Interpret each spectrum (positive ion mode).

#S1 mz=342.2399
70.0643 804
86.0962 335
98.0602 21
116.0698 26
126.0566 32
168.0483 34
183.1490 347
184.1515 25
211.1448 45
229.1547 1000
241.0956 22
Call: [M+H]+, C17H31N3O4, CCC(C)C(N)C(=O)N1CCCC1C(=O)NC(C(=O)O)C(C)CC, diprotin A [level 2] Stereochemistry is not determined. (Organic acids and derivatives / Carboxylic acids and derivatives). tR 2.9 min.
Peak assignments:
- m/z 229.1547 C11H21N2O3+
- m/z 211.1448 C11H19N2O2+
- m/z 183.1490 C10H19N2O+
- m/z 98.0602 C5H8NO+
- m/z 86.0962 C5H12N+
- m/z 70.0643 C4H8N+

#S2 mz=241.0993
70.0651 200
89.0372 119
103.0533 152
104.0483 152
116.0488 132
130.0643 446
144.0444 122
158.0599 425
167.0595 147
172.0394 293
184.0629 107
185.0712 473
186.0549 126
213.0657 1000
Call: Ion C14H13N2O2+, likely [M+H]+ of C14H12N2O2; structure open. Estimated probability 0.96. tR 2.9 min.
Peak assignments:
- m/z 213.0657 C12H9N2O2+ (loss of C2H4)
- m/z 186.0549 C11H8NO2+ (loss of C3H5N)
- m/z 185.0712 C11H9N2O+ (loss of C3H4O)
- m/z 184.0629 C11H8N2O+•
- m/z 172.0394 C10H6NO2+ (loss of C4H7N)
- m/z 167.0595 C11H7N2+ (loss of C3H6O2)
- m/z 158.0599 C10H8NO+ (loss of C4H5NO)
- m/z 144.0444 C9H6NO+ (loss of C5H7NO)
- m/z 130.0643 C9H8N+
- m/z 116.0488 C8H6N+
- m/z 104.0483 C7H6N+
- m/z 103.0533 C8H7+
- m/z 89.0372 C7H5+
- m/z 70.0651 C4H8N+

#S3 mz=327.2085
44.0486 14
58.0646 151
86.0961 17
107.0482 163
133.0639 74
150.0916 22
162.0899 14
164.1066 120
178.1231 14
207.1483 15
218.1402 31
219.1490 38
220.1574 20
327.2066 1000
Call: Composition C20H27N2O2+; not identified further. Estimated probability 1.00. tR 2.9 min.
Peak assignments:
- m/z 327.2066 C20H27N2O2+ precursor
- m/z 220.1574 C13H20N2O+•
- m/z 219.1490 C13H19N2O+
- m/z 218.1402 C13H18N2O+•
- m/z 207.1483 C12H19N2O+
- m/z 178.1231 C11H16NO+
- m/z 164.1066 C10H14NO+
- m/z 162.0899 C10H12NO+
- m/z 150.0916 C9H12NO+
- m/z 133.0639 C9H9O+
- m/z 107.0482 C7H7O+
- m/z 86.0961 C5H12N+
- m/z 58.0646 C3H8N+
- m/z 44.0486 C2H6N+

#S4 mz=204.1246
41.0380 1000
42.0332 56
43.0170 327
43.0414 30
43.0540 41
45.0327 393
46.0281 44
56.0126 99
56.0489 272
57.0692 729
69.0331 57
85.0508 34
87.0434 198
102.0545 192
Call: Composition C9H18NO4+; not identified further. Estimated probability 1.00. tR 2.9 min.
Peak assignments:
- m/z 102.0545 C4H8NO2+
- m/z 87.0434 C4H7O2+
- m/z 69.0331 C4H5O+
- m/z 57.0692 C4H9+
- m/z 56.0489 C3H6N+
- m/z 56.0126 C2H2NO+
- m/z 46.0281 CH4NO+
- m/z 45.0327 C2H5O+
- m/z 43.0540 C3H7+
- m/z 43.0170 C2H3O+
- m/z 42.0332 C2H4N+
- m/z 41.0380 C3H5+

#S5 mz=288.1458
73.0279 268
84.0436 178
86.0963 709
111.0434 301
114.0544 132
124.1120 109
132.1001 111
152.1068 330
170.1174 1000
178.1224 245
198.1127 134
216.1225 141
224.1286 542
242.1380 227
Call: Ion C13H22NO6+, likely [M+H]+ of C13H21NO6; structure open. Likely class: Carboxylic acids and derivatives. Estimated probability 0.96. tR 2.9 min.
Peak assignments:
- m/z 242.1380 C12H20NO4+ (loss of CH2O2)
- m/z 224.1286 C12H18NO3+ (loss of CH2O2 + H2O)
- m/z 216.1225 C10H18NO4+ (loss of C3H4O2)
- m/z 198.1127 C10H16NO3+ (loss of C3H6O3)
- m/z 178.1224 C11H16NO+
- m/z 170.1174 C9H16NO2+
- m/z 152.1068 C9H14NO+
- m/z 124.1120 C8H14N+
- m/z 114.0544 C5H8NO2+
- m/z 111.0434 C6H7O2+
- m/z 86.0963 C5H12N+
- m/z 84.0436 C4H6NO+
- m/z 73.0279 C3H5O2+

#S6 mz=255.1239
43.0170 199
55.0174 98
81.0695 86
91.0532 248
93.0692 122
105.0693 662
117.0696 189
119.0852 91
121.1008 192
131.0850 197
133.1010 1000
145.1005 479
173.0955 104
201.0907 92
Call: Ion C13H19O5+, likely [M+H]+ of C13H18O5; structure open. Estimated probability 0.99. tR 3.0 min.
Peak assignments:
- m/z 201.0907 C13H13O2+ (loss of 3 H2O)
- m/z 173.0955 C12H13O+ (loss of CH6O4)
- m/z 145.1005 C11H13+
- m/z 133.1010 C10H13+
- m/z 131.0850 C10H11+
- m/z 121.1008 C9H13+
- m/z 119.0852 C9H11+
- m/z 117.0696 C9H9+
- m/z 105.0693 C8H9+
- m/z 93.0692 C7H9+
- m/z 91.0532 C7H7+
- m/z 81.0695 C6H9+
- m/z 55.0174 C3H3O+
- m/z 43.0170 C2H3O+

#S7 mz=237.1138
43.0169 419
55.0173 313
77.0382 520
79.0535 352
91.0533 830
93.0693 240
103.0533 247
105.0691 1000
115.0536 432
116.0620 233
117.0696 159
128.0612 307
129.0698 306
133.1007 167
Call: Ion C13H17O4+, likely [M+H]+ of C13H16O4; structure open. Estimated probability 0.88. tR 3.1 min.
Peak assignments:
- m/z 133.1007 C10H13+
- m/z 129.0698 C10H9+
- m/z 128.0612 C10H8+•
- m/z 117.0696 C9H9+
- m/z 116.0620 C9H8+•
- m/z 115.0536 C9H7+
- m/z 105.0691 C8H9+
- m/z 103.0533 C8H7+
- m/z 93.0693 C7H9+
- m/z 91.0533 C7H7+
- m/z 79.0535 C6H7+
- m/z 77.0382 C6H5+
- m/z 55.0173 C3H3O+
- m/z 43.0169 C2H3O+

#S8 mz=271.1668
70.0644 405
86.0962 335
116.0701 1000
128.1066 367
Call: Ion C13H23N2O4+, likely [M+H]+ of C13H22N2O4; structure open. Likely class: Carboxylic acids and derivatives. Estimated probability 1.00. tR 3.1 min.
Peak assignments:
- m/z 128.1066 C7H14NO+
- m/z 116.0701 C5H10NO2+
- m/z 86.0962 C5H12N+
- m/z 70.0644 C4H8N+
Ranked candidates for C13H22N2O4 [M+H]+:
- CC(=O)NC(CC(C)C)C(=O)N1CCCC1C(=O)O: 0.10
- CCC(C)C(NC(C)=O)C(=O)N1CCCC1C(=O)O (in silico): 0.07
- not listed: 0.83

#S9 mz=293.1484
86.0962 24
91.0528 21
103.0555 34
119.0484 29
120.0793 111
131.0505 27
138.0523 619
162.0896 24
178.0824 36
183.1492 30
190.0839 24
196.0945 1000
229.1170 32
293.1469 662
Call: Ion C13H22N2NaO4+, likely [M+Na]+ of C13H22N2O4; structure open. Likely class: Carboxylic acids and derivatives. Estimated probability 0.97. tR 3.1 min.
Peak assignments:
- m/z 293.1469 C13H22N2NaO4+ precursor
- m/z 196.0945 C8H15NNaO3+ (loss of C5H7NO)
- m/z 138.0523 C5H9NNaO2+
- m/z 120.0793 C8H10N+
Ranked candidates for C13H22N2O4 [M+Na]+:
- CCC(C)C(NC(C)=O)C(=O)N1CCCC1C(=O)O (in silico): 0.06
- CC(=O)NC(CC(C)C)C(=O)N1CCCC1C(=O)O: 0.04
- not listed: 0.90

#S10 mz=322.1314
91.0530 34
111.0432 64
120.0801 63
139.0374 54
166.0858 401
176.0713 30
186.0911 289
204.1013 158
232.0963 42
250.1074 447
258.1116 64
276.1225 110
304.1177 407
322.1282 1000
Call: Ion C16H20NO6+, likely [M+H]+ of C16H19NO6; structure open. Likely class: Carboxylic acids and derivatives. Estimated probability 0.91. tR 3.2 min.
Peak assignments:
- m/z 322.1282 C16H20NO6+ precursor
- m/z 304.1177 C16H18NO5+ (loss of H2O)
- m/z 276.1225 C15H18NO4+ (loss of CH2O2)
- m/z 258.1116 C15H16NO3+ (loss of CH2O2 + H2O)
- m/z 250.1074 C13H16NO4+ (loss of C3H4O2)
- m/z 232.0963 C13H14NO3+ (loss of C3H6O3)
- m/z 204.1013 C12H14NO2+
- m/z 186.0911 C12H12NO+
- m/z 176.0713 C10H10NO2+
- m/z 166.0858 C9H12NO2+
- m/z 139.0374 C7H7O3+
- m/z 120.0801 C8H10N+
- m/z 111.0432 C6H7O2+
- m/z 91.0530 C7H7+

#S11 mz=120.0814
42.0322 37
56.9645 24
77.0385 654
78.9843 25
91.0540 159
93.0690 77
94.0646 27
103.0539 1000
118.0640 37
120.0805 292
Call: Composition C8H10N+; not identified further. Possibly formed in the source. Estimated probability 1.00. tR 3.3 min.
Peak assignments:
- m/z 120.0805 C8H10N+ precursor
- m/z 103.0539 C8H7+ (loss of NH3)
- m/z 93.0690 C7H9+ (loss of HCN)
- m/z 91.0540 C7H7+ (loss of CH3N)
- m/z 77.0385 C6H5+ (loss of C2H5N)

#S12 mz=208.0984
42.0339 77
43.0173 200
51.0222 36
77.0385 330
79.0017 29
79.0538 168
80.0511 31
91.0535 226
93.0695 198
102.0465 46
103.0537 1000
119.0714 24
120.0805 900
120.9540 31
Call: C11H13NO3, seen as [M+H]+. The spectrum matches N-acetylphenylalanine, CC(=O)NC(Cc1ccccc1)C(=O)O (MSI level 2). Regioisomers cannot be ruled out by MS2. Compound class: Organic acids and derivatives / Carboxylic acids and derivatives. tR 3.3 min.
Peak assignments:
- m/z 120.0805 C8H10N+ phenylalanine immonium
- m/z 103.0537 C8H7+
- m/z 93.0695 C7H9+ (piece *Cc1ccccc1)
- m/z 91.0535 C7H7+ benzyl/tropylium
- m/z 79.0538 C6H7+ (piece *c1ccccc1)
- m/z 77.0385 C6H5+ phenyl
- m/z 51.0222 C4H3+
- m/z 43.0173 C2H3O+
- m/z 42.0339 C2H4N+

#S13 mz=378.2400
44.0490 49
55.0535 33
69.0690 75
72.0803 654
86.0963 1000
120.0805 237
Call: Ion C20H32N3O4+, likely [M+H]+ of C20H31N3O4; structure open. Likely class: Polypeptides. Estimated probability 1.00. tR 3.3 min.
Peak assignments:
- m/z 120.0805 C8H10N+
- m/z 86.0963 C5H12N+
- m/z 72.0803 C4H10N+
- m/z 69.0690 C5H9+
- m/z 44.0490 C2H6N+
Ranked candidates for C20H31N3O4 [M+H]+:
- Ile-Val-Phe, CCC(C)C(N)C(=O)NC(C(=O)NC(Cc1ccccc1)C(=O)O)C(C)C: 0.25
- not listed: 0.75

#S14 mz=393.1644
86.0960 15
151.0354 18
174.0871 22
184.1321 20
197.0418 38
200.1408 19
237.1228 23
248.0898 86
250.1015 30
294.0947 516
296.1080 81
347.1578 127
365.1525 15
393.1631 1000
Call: No confident match or formula. tR 3.3 min.

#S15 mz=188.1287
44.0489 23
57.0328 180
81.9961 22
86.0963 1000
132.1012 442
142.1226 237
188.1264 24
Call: Ion C9H18NO3+, likely [M+H]+ of C9H17NO3; structure open. Estimated probability 0.98. tR 3.4 min.
Peak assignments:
- m/z 188.1264 C9H18NO3+ precursor
- m/z 142.1226 C8H16NO+ (loss of CH2O2)
- m/z 132.1012 C6H14NO2+ (loss of C3H4O)
- m/z 86.0963 C5H12N+
- m/z 57.0328 C3H5O+
Ranked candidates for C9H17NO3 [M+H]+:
- 4-methyl-2-(propanoylamino)pentanoic acid, CCC(=O)NC(CC(C)C)C(=O)O: 0.22
- not listed: 0.78

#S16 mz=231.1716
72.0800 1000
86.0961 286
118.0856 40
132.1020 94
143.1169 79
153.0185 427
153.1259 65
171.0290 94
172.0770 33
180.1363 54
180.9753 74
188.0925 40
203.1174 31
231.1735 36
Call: Ion C11H23N2O3+, likely [M+H]+ of C11H22N2O3; structure open. Likely class: Carboxylic acids and derivatives. Estimated probability 0.91. tR 3.4 min.
Peak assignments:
- m/z 153.1259 C10H17O+ (loss of CH6N2O2)
- m/z 143.1169 C7H15N2O+ (loss of C4H8O2)
- m/z 132.1020 C6H14NO2+ (loss of C5H9NO)
- m/z 118.0856 C5H12NO2+
- m/z 86.0961 C5H12N+
- m/z 72.0800 C4H10N+
Ranked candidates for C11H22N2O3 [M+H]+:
- Valylleucine, CC(C)CC(NC(=O)C(N)C(C)C)C(=O)O: 0.20
- ValylIsoleucine, CCC(C)C(NC(=O)C(N)C(C)C)C(=O)O: 0.04
- not listed: 0.76

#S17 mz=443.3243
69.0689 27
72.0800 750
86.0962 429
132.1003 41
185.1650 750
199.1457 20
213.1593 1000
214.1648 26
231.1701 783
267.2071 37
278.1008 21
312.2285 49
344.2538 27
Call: Ion C22H43N4O5+, likely [M+H]+ of C22H42N4O5; structure open. Likely class: Polypeptides. Estimated probability 0.98. tR 3.4 min.
Peak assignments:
- m/z 312.2285 C16H30N3O3+
- m/z 231.1701 C11H23N2O3+
- m/z 213.1593 C11H21N2O2+
- m/z 185.1650 C10H21N2O+
- m/z 86.0962 C5H12N+
- m/z 72.0800 C4H10N+
Ranked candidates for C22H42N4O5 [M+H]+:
- CC(C)CC(NC(=O)C(NC(=O)C(CC(C)C)NC(=O)C(N)C(C)C)C(C)C)C(=O)O: 0.11
- not listed: 0.89

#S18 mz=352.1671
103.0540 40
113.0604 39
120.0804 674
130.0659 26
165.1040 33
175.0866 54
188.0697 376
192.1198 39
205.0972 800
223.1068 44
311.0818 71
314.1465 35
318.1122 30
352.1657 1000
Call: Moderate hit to H-phe-trp-oh, NC(Cc1ccccc1)C(=O)NC(Cc1c[nH]c2ccccc12)C(=O)O; C20H21N3O3 as [M+H]+. The formula is firmer than the structure. Belongs to Organic acids and derivatives / Carboxylic acids and derivatives. tR 3.4 min.
Peak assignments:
- m/z 352.1657 C20H22N3O3+ precursor
- m/z 205.0972 C11H13N2O2+
- m/z 188.0697 C11H10NO2+
- m/z 175.0866 C10H11N2O+
- m/z 130.0659 C9H8N+
- m/z 120.0804 C8H10N+
- m/z 103.0540 C8H7+

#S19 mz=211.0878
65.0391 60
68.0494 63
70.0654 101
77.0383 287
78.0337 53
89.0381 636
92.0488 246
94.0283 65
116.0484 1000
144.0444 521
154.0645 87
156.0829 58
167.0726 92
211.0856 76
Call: Ion C13H11N2O+, likely [M+H]+ of C13H10N2O; structure open. Estimated probability 0.99. tR 3.6 min.
Peak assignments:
- m/z 211.0856 C13H11N2O+ precursor
- m/z 154.0645 C11H8N+ (loss of C2H3NO)
- m/z 144.0444 C9H6NO+ (loss of C4H5N)
- m/z 116.0484 C8H6N+ (loss of C5H5NO)
- m/z 94.0283 C5H4NO+
- m/z 92.0488 C6H6N+
- m/z 89.0381 C7H5+
- m/z 78.0337 C5H4N+
- m/z 77.0383 C6H5+
- m/z 68.0494 C4H6N+
- m/z 65.0391 C5H5+
Ranked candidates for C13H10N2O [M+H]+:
- Penicinoline E, O=c1cc(-c2ccc[nH]2)[nH]c2ccccc12: 0.41
- O=c1c(-c2ccc[nH]2)c[nH]c2ccccc12 (in silico): 0.04
- not listed: 0.55

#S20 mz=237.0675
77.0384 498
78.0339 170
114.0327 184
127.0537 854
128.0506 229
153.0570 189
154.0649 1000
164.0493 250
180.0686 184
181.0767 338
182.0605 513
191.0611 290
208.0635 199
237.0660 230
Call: Composition C14H9N2O2+; not identified further. Estimated probability 1.00. tR 3.7 min.
Peak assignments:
- m/z 237.0660 C14H9N2O2+ precursor
- m/z 208.0635 C13H8N2O+•
- m/z 191.0611 C13H7N2+ (loss of CH2O2)
- m/z 182.0605 C12H8NO+ (loss of C2HNO)
- m/z 181.0767 C12H9N2+ (loss of C2O2)
- m/z 180.0686 C12H8N2+•
- m/z 154.0649 C11H8N+ (loss of C3HNO2)
- m/z 153.0570 C11H7N+•
- m/z 127.0537 C10H7+
- m/z 78.0339 C5H4N+
- m/z 77.0384 C6H5+

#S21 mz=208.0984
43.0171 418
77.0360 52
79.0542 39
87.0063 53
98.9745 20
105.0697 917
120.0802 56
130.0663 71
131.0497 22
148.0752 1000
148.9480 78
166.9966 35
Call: Ion C11H14NO3+, likely [M+H]+ of C11H13NO3; structure open. Estimated probability 0.88. tR 3.7 min.
Peak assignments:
- m/z 148.0752 C9H10NO+ (loss of C2H4O2)
- m/z 120.0802 C8H10N+ (loss of C3H4O3)
- m/z 105.0697 C8H9+
- m/z 87.0063 C3H3O3+
- m/z 43.0171 C2H3O+
Ranked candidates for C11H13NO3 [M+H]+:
- methyl 2-oxo-2-(2-phenylethylamino)acetate, COC(=O)C(=O)NCCc1ccccc1: 0.22
- 3-oxo-3-(2-phenylethylamino)propanoic acid, O=C(O)CC(=O)NCCc1ccccc1 (in silico): 0.14
- not listed: 0.64

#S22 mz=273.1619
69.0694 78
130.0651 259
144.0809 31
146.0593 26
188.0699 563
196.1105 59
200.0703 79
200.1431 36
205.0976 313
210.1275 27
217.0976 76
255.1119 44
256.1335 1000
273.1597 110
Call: Ion C16H21N2O2+, likely [M+H]+ of C16H20N2O2; structure open. Likely class: Indoles and derivatives. Estimated probability 0.96. tR 3.7 min.
Peak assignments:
- m/z 273.1597 C16H21N2O2+ precursor
- m/z 256.1335 C16H18NO2+ (loss of NH3)
- m/z 217.0976 C12H13N2O2+ (loss of C4H8)
- m/z 205.0976 C11H13N2O2+ (loss of C5H8)
- m/z 200.0703 C12H10NO2+ (loss of C4H11N)
- m/z 196.1105 C14H14N+ (loss of C2H7NO2)
- m/z 188.0699 C11H10NO2+ (loss of C5H11N)
- m/z 130.0651 C9H8N+
- m/z 69.0694 C5H9+
Ranked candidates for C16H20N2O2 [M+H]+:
- CC(C)=CCc1cccc2[nH]cc(CC(N)C(=O)O)c12: 0.20
- R-n-dmat, C=CC(C)(C)n1cc(CC(N)C(=O)O)c2ccccc21: 0.12
- 2-amino-3-[1-(3-methylbut-2-enyl)indol-3-yl]propanoic acid, CC(C)=CCn1cc(CC(N)C(=O)O)c2ccccc21: 0.04
- 7-(3-methylbut-2-enyl)-tryptophan, CC(C)=CCc1cccc2c(CC(N)C(=O)O)c[nH]c12: 0.04
- CC(C)=CCc1ccc2c(CC(N)C(=O)O)c[nH]c2c1: 0.04
- not listed: 0.56

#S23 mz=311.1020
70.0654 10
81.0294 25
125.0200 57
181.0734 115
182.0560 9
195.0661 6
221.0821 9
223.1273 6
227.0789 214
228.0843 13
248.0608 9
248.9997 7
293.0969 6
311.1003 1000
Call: Ion C15H16N2NaO4+, likely [M+Na]+ of C15H16N2O4; structure open. Likely class: Carboxylic acids and derivatives. Estimated probability 0.97. tR 3.8 min.
Peak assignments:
- m/z 311.1003 C15H16N2NaO4+ precursor
- m/z 227.0789 C11H12N2NaO2+ (loss of C4H4O2)
- m/z 182.0560 C10H9NNaO+
- m/z 181.0734 C10H10N2Na+
- m/z 125.0200 C4H6NaO3+
- m/z 70.0654 C4H8N+
Ranked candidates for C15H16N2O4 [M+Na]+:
- 3-(1H-indol-3-yl)-2-(3-oxobutanoylamino)propanoic acid, CC(=O)CC(=O)NC(Cc1c[nH]c2ccccc12)C(=O)O: 0.50
- 3-(1H-indol-3-yl)-2-(4-oxobutanoylamino)propanoic acid, O=CCCC(=O)NC(Cc1c[nH]c2ccccc12)C(=O)O: 0.19
- not listed: 0.31

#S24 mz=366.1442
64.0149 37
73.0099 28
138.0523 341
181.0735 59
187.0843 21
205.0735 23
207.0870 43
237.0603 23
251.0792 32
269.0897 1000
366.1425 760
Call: Ion C18H21N3NaO4+, likely [M+Na]+ of C18H21N3O4; structure open. Likely class: Carboxylic acids and derivatives. This ion alone may not settle the call. Estimated probability 0.92. tR 3.8 min.
Peak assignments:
- m/z 366.1425 C18H21N3NaO4+ precursor
- m/z 181.0735 C10H10N2Na+
- m/z 138.0523 C5H9NNaO2+

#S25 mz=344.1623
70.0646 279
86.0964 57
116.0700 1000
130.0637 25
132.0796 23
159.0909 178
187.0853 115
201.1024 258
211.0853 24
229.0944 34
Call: Ion C18H22N3O4+, likely [M+H]+ of C18H21N3O4; structure open. Likely class: Carboxylic acids and derivatives. Estimated probability 1.00. tR 3.9 min.
Peak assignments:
- m/z 201.1024 C12H13N2O+
- m/z 187.0853 C11H11N2O+
- m/z 159.0909 C10H11N2+
- m/z 116.0700 C5H10NO2+
- m/z 86.0964 C5H12N+
- m/z 70.0646 C4H8N+
Ranked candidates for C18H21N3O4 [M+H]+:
- CC(=O)NC(Cc1c[nH]c2ccccc12)C(=O)N1CCCC1C(=O)O (in silico): 0.22
- not listed: 0.78

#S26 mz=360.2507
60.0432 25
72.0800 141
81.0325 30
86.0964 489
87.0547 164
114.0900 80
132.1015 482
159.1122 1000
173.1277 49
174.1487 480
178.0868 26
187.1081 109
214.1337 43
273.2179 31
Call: Ion C17H34N3O5+, likely [M+H]+ of C17H33N3O5; structure open. Estimated probability 0.96. tR 3.9 min.
Peak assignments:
- m/z 187.1081 C8H15N2O3+
- m/z 174.1487 C9H20NO2+
- m/z 173.1277 C8H17N2O2+
- m/z 159.1122 C7H15N2O2+
- m/z 132.1015 C6H14NO2+
- m/z 114.0900 C6H12NO+
- m/z 87.0547 C3H7N2O+
- m/z 86.0964 C5H12N+
- m/z 72.0800 C4H10N+

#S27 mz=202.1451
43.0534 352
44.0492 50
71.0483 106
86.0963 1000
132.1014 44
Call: Ion C10H20NO3+, likely [M+H]+ of C10H19NO3; structure open. Estimated probability 0.94. tR 3.9 min.
Peak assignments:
- m/z 132.1014 C6H14NO2+ (loss of C4H6O)
- m/z 86.0963 C5H12N+
- m/z 71.0483 C4H7O+
- m/z 44.0492 C2H6N+
- m/z 43.0534 C3H7+

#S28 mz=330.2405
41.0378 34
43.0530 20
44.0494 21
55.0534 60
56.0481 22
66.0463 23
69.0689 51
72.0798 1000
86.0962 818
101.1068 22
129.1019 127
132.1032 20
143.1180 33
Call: Ion C16H32N3O4+, likely [M+H]+ of C16H31N3O4; structure open. Estimated probability 0.94. tR 3.9 min.
Peak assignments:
- m/z 129.1019 C6H13N2O+
- m/z 86.0962 C5H12N+
- m/z 72.0798 C4H10N+
- m/z 69.0689 C5H9+
- m/z 55.0534 C4H7+
Ranked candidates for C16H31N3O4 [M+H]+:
- Ile-Val-Val, CCC(C)C(N)C(=O)NC(C(=O)NC(C(=O)O)C(C)C)C(C)C: 0.07
- Val-Val-Ile, CCC(C)C(NC(=O)C(NC(=O)C(N)C(C)C)C(C)C)C(=O)O: 0.04
- Val-Ile-Val, CCC(C)C(NC(=O)C(N)C(C)C)C(=O)NC(C(=O)O)C(C)C: 0.03
- not listed: 0.86

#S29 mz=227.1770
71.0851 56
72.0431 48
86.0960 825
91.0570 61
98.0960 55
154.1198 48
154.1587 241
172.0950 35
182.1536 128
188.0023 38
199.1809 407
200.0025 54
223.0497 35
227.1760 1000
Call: Composition C12H23N2O2+; not identified further. Likely class: Carboxylic acids and derivatives. Estimated probability 1.00. tR 3.9 min.
Peak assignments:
- m/z 227.1760 C12H23N2O2+ precursor
- m/z 199.1809 C11H23N2O+ (loss of CO)
- m/z 182.1536 C11H20NO+ (loss of CH3NO)
- m/z 154.1587 C10H20N+ (loss of C2H3NO2)
- m/z 98.0960 C6H12N+
- m/z 86.0960 C5H12N+
- m/z 72.0431 C3H6NO+
- m/z 71.0851 C5H11+

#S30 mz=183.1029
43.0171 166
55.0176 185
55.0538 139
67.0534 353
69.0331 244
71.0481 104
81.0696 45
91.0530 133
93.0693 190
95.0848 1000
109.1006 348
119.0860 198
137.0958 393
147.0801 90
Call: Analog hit: Azelaic acid | O=C(O)CCCCCCCC(=O)O | [M+H-H2O]+ | delta +12.0000 | +C. Ion formula C10H15O3+. Treat the relationship as a lead only. tR 4.0 min.
Peak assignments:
- m/z 147.0801 C10H11O+ (loss of 2 H2O)
- m/z 137.0958 C9H13O+ (loss of CH2O2)
- m/z 119.0860 C9H11+ (loss of CH2O2 + H2O)
- m/z 109.1006 C8H13+ (loss of C2H2O3)
- m/z 95.0848 C7H11+ (loss of C3H4O3)
- m/z 93.0693 C7H9+ (loss of C3H6O3)
- m/z 91.0530 C7H7+ (loss of C3H8O3)
- m/z 81.0696 C6H9+
- m/z 71.0481 C4H7O+
- m/z 69.0331 C4H5O+
- m/z 67.0534 C5H7+
- m/z 55.0538 C4H7+
- m/z 55.0176 C3H3O+

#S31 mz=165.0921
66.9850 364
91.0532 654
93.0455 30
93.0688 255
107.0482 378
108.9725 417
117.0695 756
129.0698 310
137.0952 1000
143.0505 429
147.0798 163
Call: Composition C10H13O2+; not identified further. Estimated probability 1.00. tR 4.0 min.
Peak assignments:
- m/z 147.0798 C10H11O+ (loss of H2O)
- m/z 137.0952 C9H13O+ (loss of CO)
- m/z 129.0698 C10H9+ (loss of 2 H2O)
- m/z 117.0695 C9H9+ (loss of CH4O2)
- m/z 107.0482 C7H7O+ (loss of C3H6O)
- m/z 93.0688 C7H9+ (loss of C3H4O2)
- m/z 91.0532 C7H7+ (loss of C3H6O2)

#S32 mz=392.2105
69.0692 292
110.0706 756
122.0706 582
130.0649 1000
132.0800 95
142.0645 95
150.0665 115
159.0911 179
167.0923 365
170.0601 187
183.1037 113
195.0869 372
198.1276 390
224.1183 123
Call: Neutral formula C22H25N5O2 ([M+H]+); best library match Roquefortine D, SMILES C=CC(C)(C)C12CC3C(=O)NC(Cc4cnc[nH]4)C(=O)N3C1Nc1ccccc12. Compound class: Organoheterocyclic compounds / Indoles and derivatives. tR 4.0 min.
Peak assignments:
- m/z 224.1183 C14H14N3+
- m/z 198.1276 C14H16N+
- m/z 195.0869 C8H11N4O2+
- m/z 183.1037 C13H13N+•
- m/z 170.0601 C11H8NO+
- m/z 167.0923 C7H11N4O+
- m/z 159.0911 C10H11N2+
- m/z 150.0665 C7H8N3O+
- m/z 142.0645 C10H8N+
- m/z 132.0800 C9H10N+
- m/z 130.0649 C9H8N+
- m/z 122.0706 C6H8N3+
- m/z 110.0706 C5H8N3+ histidine immonium
- m/z 69.0692 C5H9+ (piece *C(C)(C)C=C)

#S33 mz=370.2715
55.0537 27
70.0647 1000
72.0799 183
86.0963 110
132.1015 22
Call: Ion C19H36N3O4+, likely [M+H]+ of C19H35N3O4; structure open. Estimated probability 0.98. tR 4.0 min.
Peak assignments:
- m/z 86.0963 C5H12N+
- m/z 72.0799 C4H10N+
- m/z 70.0647 C4H8N+

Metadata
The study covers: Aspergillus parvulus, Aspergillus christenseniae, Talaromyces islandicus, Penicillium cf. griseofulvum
Mass spectrometer: 6545 Q-TOF LC/MS
Data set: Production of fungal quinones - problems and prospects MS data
Tags: Penicillium, quinones, toluquinone, terreic acid, anthraquinones
MassIVE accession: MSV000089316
